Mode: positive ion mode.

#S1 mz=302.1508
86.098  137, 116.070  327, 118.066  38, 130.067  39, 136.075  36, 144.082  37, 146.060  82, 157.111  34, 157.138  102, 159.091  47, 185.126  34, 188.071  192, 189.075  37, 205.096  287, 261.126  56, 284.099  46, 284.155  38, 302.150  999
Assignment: Ion formula C16H20N3O3+; adduct and structure open. Class: Carboxylic acids and derivatives. RT 104 s.
Peak formulas, by exact mass: m/z 86.098 C5H12N+; m/z 116.070 C5H10NO2+; m/z 118.066 C8H8N+; m/z 130.067 C9H8N+; m/z 136.075 C8H10NO+; m/z 144.082 C10H10N+; m/z 146.060 C9H8NO+; m/z 159.091 C10H11N2+; m/z 188.071 C11H10NO2+; m/z 205.096 C11H13N2O2+; m/z 302.150 precursor

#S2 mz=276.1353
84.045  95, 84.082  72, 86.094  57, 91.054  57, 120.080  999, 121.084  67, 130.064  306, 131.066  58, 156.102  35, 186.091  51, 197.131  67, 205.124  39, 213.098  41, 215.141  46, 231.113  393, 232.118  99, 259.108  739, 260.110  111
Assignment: Ion formula C14H18N3O3+; adduct and structure open. Class: Carboxylic acids and derivatives. RT 105 s.
Peak formulas, by exact mass: m/z 84.045 C4H6NO+; m/z 84.082 C5H10N+; m/z 91.054 C7H7+; m/z 120.080 C8H10N+; m/z 130.064 C9H8N+; m/z 186.091 C12H12NO+; m/z 231.113 C13H15N2O2+; m/z 259.108 C14H15N2O3+

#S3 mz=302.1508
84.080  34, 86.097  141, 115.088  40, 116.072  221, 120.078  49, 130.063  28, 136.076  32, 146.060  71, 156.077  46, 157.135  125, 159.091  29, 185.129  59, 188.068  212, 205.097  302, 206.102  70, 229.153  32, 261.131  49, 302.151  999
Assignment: Ion C16H20N3O3+, likely [M+H]+ of C16H19N3O3; structure open. Class: Carboxylic acids and derivatives. RT 105 s.
Peak formulas, by exact mass: m/z 84.080 C5H10N+; m/z 86.097 C5H12N+; m/z 115.088 C5H11N2O+; m/z 116.072 C5H10NO2+; m/z 120.078 C3H10N3O2+; m/z 136.076 C8H10NO+; m/z 146.060 C9H8NO+; m/z 156.077 C6H10N3O2+; m/z 159.091 C10H11N2+; m/z 205.097 C11H13N2O2+; m/z 302.151 precursor
Structure candidates for C16H19N3O3 [M+H]+, most likely first: prolyltryptophan, O=C(O)C(Cc1c[nH]c2ccccc12)NC(=O)C1CCCN1: 0.41; something else: 0.59

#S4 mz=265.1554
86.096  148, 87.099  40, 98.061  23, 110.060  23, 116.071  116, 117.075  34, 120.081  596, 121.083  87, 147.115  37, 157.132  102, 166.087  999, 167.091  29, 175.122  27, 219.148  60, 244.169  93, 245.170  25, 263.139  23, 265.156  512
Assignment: Ion formula C14H21N2O3+; adduct and structure open. Class: Carboxylic acids and derivatives. RT 106 s.
Peak formulas, by exact mass: m/z 86.096 C5H12N+; m/z 116.071 C5H10NO2+; m/z 120.081 C8H10N+; m/z 157.132 C8H17N2O+; m/z 166.087 C9H12NO2+; m/z 219.148 C13H19N2O+; m/z 265.156 precursor

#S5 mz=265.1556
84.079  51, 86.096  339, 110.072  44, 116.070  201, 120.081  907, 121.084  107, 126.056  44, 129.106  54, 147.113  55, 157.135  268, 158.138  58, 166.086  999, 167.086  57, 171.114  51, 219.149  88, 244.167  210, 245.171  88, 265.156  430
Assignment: Ion C14H21N2O3+, likely [M+H]+ of C14H20N2O3; structure open. RT 107 s.
Peak formulas, by exact mass: m/z 86.096 C5H12N+; m/z 116.070 C5H10NO2+; m/z 120.081 C8H10N+; m/z 126.056 C6H8NO2+; m/z 147.113 C6H15N2O2+; m/z 157.135 C8H17N2O+; m/z 166.086 C9H12NO2+; m/z 167.086 C13H11+; m/z 171.114 C8H15N2O2+; m/z 219.149 C13H19N2O+; m/z 265.156 precursor
Structure candidates for C14H20N2O3 [M+H]+, most likely first: Valylphenylalanine, CC(C)C(N)C(=O)NC(Cc1ccccc1)C(=O)O: 0.30; something else: 0.70

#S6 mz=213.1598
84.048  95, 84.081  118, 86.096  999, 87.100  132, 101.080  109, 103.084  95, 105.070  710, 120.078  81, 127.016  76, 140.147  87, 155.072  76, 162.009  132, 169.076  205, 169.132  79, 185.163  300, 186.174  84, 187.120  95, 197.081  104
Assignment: Ion formula C11H21N2O2+; adduct and structure open. Class: Carboxylic acids and derivatives. RT 116 s.
Peak formulas, by exact mass: m/z 84.081 C5H10N+; m/z 86.096 C5H12N+; m/z 105.070 C8H9+; m/z 169.132 C9H17N2O+; m/z 185.163 C10H21N2O+

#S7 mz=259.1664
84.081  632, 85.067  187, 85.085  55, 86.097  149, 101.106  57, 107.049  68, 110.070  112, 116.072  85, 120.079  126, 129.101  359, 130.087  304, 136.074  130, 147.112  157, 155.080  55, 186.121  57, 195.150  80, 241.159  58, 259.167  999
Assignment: Ion C12H23N2O4+, likely [M+H]+ of C12H22N2O4; structure open. Class: Carboxylic acids and derivatives. RT 118 s.
Peak formulas, by exact mass: m/z 84.081 C5H10N+; m/z 86.097 C5H12N+; m/z 107.049 C7H7O+; m/z 129.101 C6H13N2O+; m/z 130.087 C6H12NO2+; m/z 136.074 C8H10NO+; m/z 147.112 C6H15N2O2+; m/z 155.080 C7H11N2O2+; m/z 195.150 C11H19N2O+; m/z 259.167 precursor

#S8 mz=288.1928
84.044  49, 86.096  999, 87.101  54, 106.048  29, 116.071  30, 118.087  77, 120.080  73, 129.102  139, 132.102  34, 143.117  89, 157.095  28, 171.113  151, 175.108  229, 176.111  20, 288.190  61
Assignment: Ion C13H26N3O4+, likely [M+H]+ of C13H25N3O4; structure open. Class: Polypeptides. RT 120 s.
Peak formulas, by exact mass: m/z 84.044 C4H6NO+; m/z 86.096 C5H12N+; m/z 118.087 C5H12NO2+; m/z 120.080 C8H10N+; m/z 129.102 C6H13N2O+; m/z 143.117 C7H15N2O+; m/z 171.113 C8H15N2O2+; m/z 175.108 C7H15N2O3+; m/z 288.190 precursor
Structure candidates for C13H25N3O4 [M+H]+, most likely first: Leu-Gly-Val, CC(C)CC(N)C(=O)NCC(=O)NC(C(=O)O)C(C)C: 0.28; Ile-Gly-Val, CCC(C)C(N)C(=O)NCC(=O)NC(C(=O)O)C(C)C: 0.17; something else: 0.55

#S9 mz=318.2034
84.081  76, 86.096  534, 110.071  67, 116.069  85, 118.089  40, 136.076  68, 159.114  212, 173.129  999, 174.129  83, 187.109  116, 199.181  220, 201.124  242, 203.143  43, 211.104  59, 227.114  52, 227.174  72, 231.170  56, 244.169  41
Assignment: Ion C14H28N3O5+, likely [M+H]+ of C14H27N3O5; structure open. RT 122 s.
Peak formulas, by exact mass: m/z 84.081 C5H10N+; m/z 86.096 C5H12N+; m/z 110.071 C5H8N3+; m/z 116.069 C5H10NO2+; m/z 136.076 C8H10NO+; m/z 159.114 C7H15N2O2+; m/z 173.129 C8H17N2O2+; m/z 187.109 C8H15N2O3+; m/z 199.181 C11H23N2O+; m/z 201.124 C9H17N2O3+; m/z 227.174 C12H23N2O2+; m/z 231.170 C11H23N2O3+
Structure candidates for C14H27N3O5 [M+H]+, most likely first: Ser-Leu-Val, CC(C)CC(NC(=O)C(N)CO)C(=O)NC(C(=O)O)C(C)C: 0.19; Ser-Ile-Val, CCC(C)C(NC(=O)C(N)CO)C(=O)NC(C(=O)O)C(C)C: 0.11; something else: 0.70

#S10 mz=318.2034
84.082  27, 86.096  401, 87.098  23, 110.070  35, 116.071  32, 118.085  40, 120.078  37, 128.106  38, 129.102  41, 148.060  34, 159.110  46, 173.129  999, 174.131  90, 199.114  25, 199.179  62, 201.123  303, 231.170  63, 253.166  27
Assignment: Ion C14H28N3O5+, likely [M+H]+ of C14H27N3O5; structure open. RT 123 s.
Peak formulas, by exact mass: m/z 86.096 C5H12N+; m/z 129.102 C6H13N2O+; m/z 173.129 C8H17N2O2+; m/z 199.179 C11H23N2O+; m/z 201.123 C9H17N2O3+; m/z 231.170 C11H23N2O3+
Structure candidates for C14H27N3O5 [M+H]+, most likely first: Ser-Leu-Val, CC(C)CC(NC(=O)C(N)CO)C(=O)NC(C(=O)O)C(C)C: 0.19; Ser-Ile-Val, CCC(C)C(NC(=O)C(N)CO)C(=O)NC(C(=O)O)C(C)C: 0.11; something else: 0.70

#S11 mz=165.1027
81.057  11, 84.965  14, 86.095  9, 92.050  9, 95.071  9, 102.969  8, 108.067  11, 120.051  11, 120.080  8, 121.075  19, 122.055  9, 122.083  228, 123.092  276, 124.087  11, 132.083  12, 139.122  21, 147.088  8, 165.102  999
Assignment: Ion C9H13N2O+, likely [M+H]+ of C9H12N2O; structure open. Class: Diazines. RT 124 s.
Peak formulas, by exact mass: m/z 121.075 C7H9N2+; m/z 123.092 C7H11N2+; m/z 165.102 precursor

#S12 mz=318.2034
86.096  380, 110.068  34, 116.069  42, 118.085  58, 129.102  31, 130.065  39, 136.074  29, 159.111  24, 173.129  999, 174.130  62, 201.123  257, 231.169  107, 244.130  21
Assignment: Ion C14H28N3O5+, likely [M+H]+ of C14H27N3O5; structure open. Class: Carboxylic acids and derivatives. RT 124 s.
Peak formulas, by exact mass: m/z 86.096 C5H12N+; m/z 116.069 C5H10NO2+; m/z 118.085 C5H12NO2+; m/z 173.129 C8H17N2O2+; m/z 201.123 C9H17N2O3+; m/z 231.169 C11H23N2O3+
Structure candidates for C14H27N3O5 [M+H]+, most likely first: Ser-Leu-Val, CC(C)CC(NC(=O)C(N)CO)C(=O)NC(C(=O)O)C(C)C: 0.19; Ser-Ile-Val, CCC(C)C(NC(=O)C(N)CO)C(=O)NC(C(=O)O)C(C)C: 0.11; something else: 0.70

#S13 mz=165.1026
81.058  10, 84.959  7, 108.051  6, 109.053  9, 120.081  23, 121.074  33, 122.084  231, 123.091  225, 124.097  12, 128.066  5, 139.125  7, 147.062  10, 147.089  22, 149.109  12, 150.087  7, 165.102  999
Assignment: Ion C9H13N2O+, likely [M+H]+ of C9H12N2O; structure open. Class: Diazines. RT 125 s.
Peak formulas, by exact mass: m/z 120.081 C8H10N+; m/z 121.074 C7H9N2+; m/z 123.091 C7H11N2+; m/z 165.102 precursor

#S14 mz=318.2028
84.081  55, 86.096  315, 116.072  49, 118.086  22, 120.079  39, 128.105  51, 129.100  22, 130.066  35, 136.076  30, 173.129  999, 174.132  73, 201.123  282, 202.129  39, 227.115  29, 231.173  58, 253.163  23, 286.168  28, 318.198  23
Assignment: Ion C14H28N3O5+, likely [M+H]+ of C14H27N3O5; structure open. Class: Carboxylic acids and derivatives. RT 125 s.
Peak formulas, by exact mass: m/z 84.081 C5H10N+; m/z 86.096 C5H12N+; m/z 116.072 C5H10NO2+; m/z 128.105 C7H14NO+; m/z 173.129 C8H17N2O2+; m/z 201.123 C9H17N2O3+; m/z 318.198 precursor
Structure candidates for C14H27N3O5 [M+H]+, most likely first: Ser-Leu-Val, CC(C)CC(NC(=O)C(N)CO)C(=O)NC(C(=O)O)C(C)C: 0.19; Ser-Ile-Val, CCC(C)C(NC(=O)C(N)CO)C(=O)NC(C(=O)O)C(C)C: 0.11; something else: 0.70

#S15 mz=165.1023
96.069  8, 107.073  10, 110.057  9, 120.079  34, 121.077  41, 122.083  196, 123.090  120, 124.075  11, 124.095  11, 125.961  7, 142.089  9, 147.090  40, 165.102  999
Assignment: Ion C9H13N2O+, likely [M+H]+ of C9H12N2O; structure open. Class: Diazines. RT 127 s.
Peak formulas, by exact mass: m/z 120.079 C8H10N+; m/z 121.077 C7H9N2+; m/z 123.090 C7H11N2+; m/z 124.075 C7H10NO+; m/z 147.090 C9H11N2+; m/z 165.102 precursor

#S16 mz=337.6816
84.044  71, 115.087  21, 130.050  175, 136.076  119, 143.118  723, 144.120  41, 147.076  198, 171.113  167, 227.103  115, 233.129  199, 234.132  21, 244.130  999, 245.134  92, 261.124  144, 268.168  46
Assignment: Unassigned. RT 138 s.

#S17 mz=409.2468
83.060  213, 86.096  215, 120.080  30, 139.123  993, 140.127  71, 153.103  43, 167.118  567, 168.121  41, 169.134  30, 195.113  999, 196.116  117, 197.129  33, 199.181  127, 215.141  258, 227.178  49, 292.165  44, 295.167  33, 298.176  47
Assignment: Ion C20H33N4O5+, likely [M+H]+ of C20H32N4O5; structure open. RT 145 s.
Peak formulas, by exact mass: m/z 83.060 C4H7N2+; m/z 86.096 C5H12N+; m/z 139.123 C8H15N2+; m/z 153.103 C8H13N2O+; m/z 167.118 C9H15N2O+; m/z 195.113 C10H15N2O2+; m/z 199.181 C11H23N2O+; m/z 227.178 C17H23+; m/z 292.165 C15H22N3O3+; m/z 298.176 C14H24N3O4+
Structure candidates for C20H32N4O5 [M+H]+, most likely first: CC(C)C(NC(=O)C1CCCN1C(=O)C1CCCN1C(=O)C1CCCN1)C(=O)O (in silico): 0.07; CC(C)C(NC(=O)C1CCCN1C(=O)C1CCCN1)C(=O)N1CCCC1C(=O)O (in silico): 0.05; something else: 0.88

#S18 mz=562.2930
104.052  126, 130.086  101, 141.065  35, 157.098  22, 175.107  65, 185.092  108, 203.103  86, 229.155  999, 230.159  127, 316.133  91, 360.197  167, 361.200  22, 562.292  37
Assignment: Ion C24H44N5O8S+, likely [M+H]+ of C24H43N5O8S; structure open. RT 150 s.
Peak formulas, by exact mass: m/z 104.052 C4H10NS+; m/z 130.086 C6H12NO2+; m/z 175.107 C7H15N2O3+; m/z 185.092 C8H13N2O3+; m/z 203.103 C8H15N2O4+; m/z 229.155 C11H21N2O3+; m/z 316.133 C13H22N3O4S+; m/z 562.292 precursor

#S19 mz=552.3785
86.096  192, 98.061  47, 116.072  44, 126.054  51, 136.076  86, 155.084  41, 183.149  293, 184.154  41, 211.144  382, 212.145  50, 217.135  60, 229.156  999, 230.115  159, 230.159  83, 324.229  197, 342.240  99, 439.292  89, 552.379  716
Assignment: Ion C28H50N5O6+, likely [M+H]+ of C28H49N5O6; structure open. RT 169 s.
Peak formulas, by exact mass: m/z 86.096 C5H12N+; m/z 98.061 C5H8NO+; m/z 116.072 C5H10NO2+; m/z 126.054 C6H8NO2+; m/z 136.076 C8H10NO+; m/z 183.149 C10H19N2O+; m/z 211.144 C11H19N2O2+; m/z 217.135 C13H17N2O+; m/z 229.156 C11H21N2O3+; m/z 324.229 C17H30N3O3+; m/z 552.379 precursor
Structure candidates for C28H49N5O6 [M+H]+, most likely first: CC(C)CC(N)C(=O)N1CCCC1C(=O)NC(CC(C)C)C(=O)N1CCCC1C(=O)NC(CC(C)C)C(=O)O: 0.33; CCC(C)C(N)C(=O)N1CCCC1C(=O)NC(C(=O)N1CCCC1C(=O)NC(C(=O)O)C(C)CC)C(C)CC (in silico): 0.10; something else: 0.57

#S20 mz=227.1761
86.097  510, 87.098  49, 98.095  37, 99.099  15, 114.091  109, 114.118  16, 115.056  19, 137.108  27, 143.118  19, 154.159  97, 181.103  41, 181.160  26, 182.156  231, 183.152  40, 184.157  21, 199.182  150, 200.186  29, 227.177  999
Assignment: Ion C12H23N2O2+, likely [M+H]+ of C12H22N2O2; structure open. Class: Carboxylic acids and derivatives. RT 171 s.
Peak formulas, by exact mass: m/z 86.097 C5H12N+; m/z 98.095 C6H12N+; m/z 114.091 C6H12NO+; m/z 137.108 C8H13N2+; m/z 154.159 C10H20N+; m/z 199.182 C11H23N2O+; m/z 227.177 precursor
Structure candidates for C12H22N2O2 [M+H]+, most likely first: Cyclo(L-leucyl-leucyl), CC(C)CC1NC(=O)C(CC(C)C)NC1=O: 0.51; Cyclo-(Leu-Ile), CCC(C)C1N=C(O)C(CC(C)C)N=C1O: 0.04; something else: 0.45

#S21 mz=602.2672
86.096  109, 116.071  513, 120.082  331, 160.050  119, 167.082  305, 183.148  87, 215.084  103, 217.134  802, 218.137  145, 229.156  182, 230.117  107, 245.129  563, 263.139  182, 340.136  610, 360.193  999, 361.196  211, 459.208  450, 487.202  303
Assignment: Ion C29H40N5O7S+, likely [M+H]+ of C29H39N5O7S; structure open. Class: Polypeptides. RT 171 s.
Peak formulas, by exact mass: m/z 86.096 C5H12N+; m/z 116.071 C5H10NO2+; m/z 120.082 C8H10N+; m/z 160.050 C8H6N3O+; m/z 167.082 C8H11N2O2+; m/z 217.134 C13H17N2O+; m/z 229.156 C11H21N2O3+; m/z 230.117 C14H16NO2+; m/z 245.129 C14H17N2O2+; m/z 263.139 C14H19N2O3+
Structure candidates for C29H39N5O7S [M+H]+, most likely first: CSCCC(NC(=O)C1CCC(=O)N1)C(=O)N1CCCC1C(=O)NC(Cc1ccccc1)C(=O)N1CCCC1C(=O)O (in silico): 0.21; something else: 0.79

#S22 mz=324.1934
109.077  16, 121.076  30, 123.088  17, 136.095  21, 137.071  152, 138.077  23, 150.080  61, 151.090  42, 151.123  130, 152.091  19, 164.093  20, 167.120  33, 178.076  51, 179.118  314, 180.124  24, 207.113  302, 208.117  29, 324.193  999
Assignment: Ion C16H26N3O4+, likely [M+H]+ of C16H25N3O4; structure open. Class: Carboxylic acids and derivatives. RT 180 s.
Peak formulas, by exact mass: m/z 109.077 C6H9N2+; m/z 121.076 C7H9N2+; m/z 136.095 C5H14NO3+; m/z 137.071 C7H9N2O+; m/z 151.123 C9H15N2+; m/z 164.093 C6H14NO4+; m/z 179.118 C10H15N2O+; m/z 207.113 C11H15N2O2+; m/z 324.193 precursor

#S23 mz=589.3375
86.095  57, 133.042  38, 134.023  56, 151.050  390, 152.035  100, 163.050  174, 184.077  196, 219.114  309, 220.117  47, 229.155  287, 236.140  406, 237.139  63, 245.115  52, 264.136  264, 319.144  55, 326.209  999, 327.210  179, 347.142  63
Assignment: Ion C29H45N6O7+, likely [M+H]+ of C29H44N6O7; structure open. RT 182 s.
Peak formulas, by exact mass: m/z 86.095 C5H12N+; m/z 134.023 C7H4NO2+; m/z 151.050 C7H7N2O2+; m/z 152.035 C7H6NO3+; m/z 163.050 C8H7N2O2+; m/z 184.077 C12H10NO+; m/z 219.114 C12H15N2O2+; m/z 229.155 C11H21N2O3+; m/z 236.140 C12H18N3O2+; m/z 237.139 C16H17N2+; m/z 319.144 C20H19N2O2+

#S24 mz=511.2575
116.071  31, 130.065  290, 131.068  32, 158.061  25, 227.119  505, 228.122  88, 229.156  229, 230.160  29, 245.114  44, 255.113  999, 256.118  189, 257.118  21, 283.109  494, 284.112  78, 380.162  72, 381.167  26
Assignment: Ion C27H35N4O6+, likely [M+H]+ of C27H34N4O6; structure open. RT 182 s.
Peak formulas, by exact mass: m/z 130.065 C9H8N+; m/z 227.119 C14H15N2O+; m/z 229.156 C11H21N2O3+; m/z 245.114 C10H17N2O5+; m/z 255.113 C15H15N2O2+; m/z 283.109 C16H15N2O3+

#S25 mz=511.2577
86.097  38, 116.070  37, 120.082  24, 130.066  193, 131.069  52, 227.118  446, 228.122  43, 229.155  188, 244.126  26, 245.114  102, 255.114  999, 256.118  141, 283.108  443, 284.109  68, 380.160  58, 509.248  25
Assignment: Ion C27H35N4O6+, likely [M+H]+ of C27H34N4O6; structure open. RT 183 s.
Peak formulas, by exact mass: m/z 130.066 C9H8N+; m/z 227.118 C14H15N2O+; m/z 229.155 C11H21N2O3+; m/z 245.114 C10H17N2O5+; m/z 255.114 C15H15N2O2+; m/z 283.108 C16H15N2O3+; m/z 380.160 C21H22N3O4+

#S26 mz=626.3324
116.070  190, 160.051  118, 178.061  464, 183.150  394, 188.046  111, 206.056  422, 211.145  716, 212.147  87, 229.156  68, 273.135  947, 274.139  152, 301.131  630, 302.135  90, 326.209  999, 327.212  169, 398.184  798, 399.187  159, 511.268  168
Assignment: Ion C31H44N7O7+, likely [M+H]+ of C31H43N7O7; structure open. RT 189 s.
Peak formulas, by exact mass: m/z 116.070 C5H10NO2+; m/z 160.051 C8H6N3O+; m/z 178.061 C8H8N3O2+; m/z 183.150 C10H19N2O+; m/z 188.046 C9H6N3O2+; m/z 206.056 C9H8N3O3+; m/z 211.145 C11H19N2O2+; m/z 229.156 C11H21N2O3+; m/z 398.184 C20H24N5O4+

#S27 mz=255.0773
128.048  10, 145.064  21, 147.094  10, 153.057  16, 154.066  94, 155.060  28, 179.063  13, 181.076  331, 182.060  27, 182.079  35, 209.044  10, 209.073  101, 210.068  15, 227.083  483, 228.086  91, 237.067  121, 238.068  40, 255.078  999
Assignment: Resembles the [M+H]+ spectrum of 11-Hydroxycanthin-6-one (O=c1cccc2c1c1cc[nH]c3ccc(=O)n2c31, m/z 237.0659); the precursor differs by +H2O. (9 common, 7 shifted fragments) Ion formula C14H11N2O3+. The formula is firmer than the structure. RT 191 s.
Peak formulas, by exact mass: m/z 128.048 C9H6N+; m/z 145.064 C10H9O+; m/z 154.066 C11H8N+; m/z 155.060 C10H7N2+; m/z 181.076 C12H9N2+; m/z 182.060 C12H8NO+; m/z 209.073 C13H9N2O+; m/z 227.083 C13H11N2O2+; m/z 237.067 C14H9N2O2+; m/z 255.078 precursor

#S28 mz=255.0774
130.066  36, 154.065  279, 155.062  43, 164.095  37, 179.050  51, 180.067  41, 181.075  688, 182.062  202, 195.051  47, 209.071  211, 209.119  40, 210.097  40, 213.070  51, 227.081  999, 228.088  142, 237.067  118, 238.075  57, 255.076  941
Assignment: Ion formula C14H11N2O3+; adduct and structure open. RT 192 s.
Peak formulas, by exact mass: m/z 154.065 C11H8N+; m/z 155.062 C10H7N2+; m/z 179.050 C13H7O+; m/z 181.075 C12H9N2+; m/z 182.062 C12H8NO+; m/z 209.071 C13H9N2O+; m/z 227.081 C13H11N2O2+; m/z 237.067 C14H9N2O2+; m/z 255.076 precursor

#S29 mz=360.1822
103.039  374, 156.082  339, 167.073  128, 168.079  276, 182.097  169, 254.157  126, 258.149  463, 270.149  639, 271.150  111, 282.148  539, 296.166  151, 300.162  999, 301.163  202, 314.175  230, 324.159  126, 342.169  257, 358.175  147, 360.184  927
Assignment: Ion C20H26NO5+, likely [M+H]+ of C20H25NO5; structure open. RT 192 s.
Peak formulas, by exact mass: m/z 103.039 C4H7O3+; m/z 156.082 C11H10N+; m/z 168.079 C12H10N+; m/z 182.097 C13H12N+; m/z 258.149 C16H20NO2+; m/z 270.149 C17H20NO2+; m/z 282.148 C18H20NO2+; m/z 296.166 C19H22NO2+; m/z 300.162 C18H22NO3+; m/z 314.175 C19H24NO3+; m/z 324.159 C20H22NO3+; m/z 342.169 C20H24NO4+; m/z 360.184 precursor

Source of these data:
Sample origin: Escherichia coli
MS platform: maXis 4G
Preparation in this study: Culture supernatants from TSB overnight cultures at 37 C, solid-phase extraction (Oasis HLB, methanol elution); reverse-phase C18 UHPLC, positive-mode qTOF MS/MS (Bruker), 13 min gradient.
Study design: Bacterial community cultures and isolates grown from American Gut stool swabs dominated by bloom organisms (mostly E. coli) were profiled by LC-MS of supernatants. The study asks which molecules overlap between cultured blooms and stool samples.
Material: culture supernatant
Medium: tryptic soy broth
Extract: solid-phase extraction, methanol eluate
Project: AMG Bloom Attack
